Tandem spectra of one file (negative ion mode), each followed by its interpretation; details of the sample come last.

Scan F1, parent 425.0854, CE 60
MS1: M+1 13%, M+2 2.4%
Top, above 50% of base peak at m/z 78.9591 [O3P-], 147.0453 [C9H7O2-], 327.1089 [C15H19O8- loss of H3PO4], 59.0139 [C2H3O2-].
High, 20-50% at m/z 96.9696 [H2O4P-], 71.0140 [C3H3O2-].
Mid, 5-20% at m/z 89.0243 [C3H5O3-], 100.0042, 101.0245 [C4H5O3-], 165.0558 [C9H9O3-], 113.0246 [C5H5O3-], 119.0506 [C8H7O-], 96.9604, 85.0294 [C4H5O2-], 119.0360 [C4H7O4-], 327.1465.
Low, below 5% at m/z 144.0295, 72.0091, 407.4293, 153.0190, 72.9933, 314.0919.
Result: Formula only (level 4): C15H23O12P, [M-H]-. Elutes at 4.9 min.

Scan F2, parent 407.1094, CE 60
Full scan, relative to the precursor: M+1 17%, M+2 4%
Top, above 50% of base peak at m/z 313.0836 [C16H13N2O5- loss of C2H6O4], 287.1041 [C15H15N2O4-].
High, 20-50% at m/z 259.0721 [C13H11N2O4-], 331.0937 [C16H15N2O6- loss of C2H4O3], 244.0490 [C12H8N2O4-•], 229.0618 [C12H9N2O3-], 271.0729 [C14H11N2O4-], 243.0415 [C12H7N2O4-].
Mid, 5-20% at m/z 82.0299 [C4H4NO-], 217.0619 [C11H9N2O3-], 257.0577 [C13H9N2O4-], 231.0782 [C12H11N2O3-], 244.0977 [C14H14NO3-], 291.1003, 256.0497 [C13H8N2O4-•], 216.0547 [C11H8N2O3-•], 65.9985 [C3NO-], 345.1095 [C17H17N2O6- loss of CH2O3], 288.0875 [C15H14NO5-], 243.0772 [C13H11N2O3-], 245.0939 [C13H13N2O3-], 230.0701.
Result: C18H19N2O9-; most likely C18H20N2O9 as [M-H]-. No structure assigned. (p = 0.90). Elutes at 4.9 min.

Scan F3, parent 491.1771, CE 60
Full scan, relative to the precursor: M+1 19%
Top, above 50% of base peak at m/z 124.0169 [C6H4O3-•].
High, 20-50% at m/z 209.0818 [C11H13O4-], 179.0356 [C9H7O4-], 139.0405 [C7H7O3-], 123.0093, 387.3336, 59.0139 [C2H3O2-], 283.0839, 93.0346 [C6H5O-].
Mid, 5-20% at m/z 125.9581, 129.1232, 59.9470, 90.9536.
Result: Precursor ion composition C21H31O13-; no structure assigned. Elutes at 4.9 min.

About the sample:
Sample origin: Quercus ilex
MS platform: Thermo Q Exactive Orbitrap
This injection: time: day 12; material: leaf; method: negative mode; treatment: control (watered, not inoculated); chromatography: Reversed phase; ACQUITY UPLC BEH C18 (100 x 2.1mm,1.7um)
Study: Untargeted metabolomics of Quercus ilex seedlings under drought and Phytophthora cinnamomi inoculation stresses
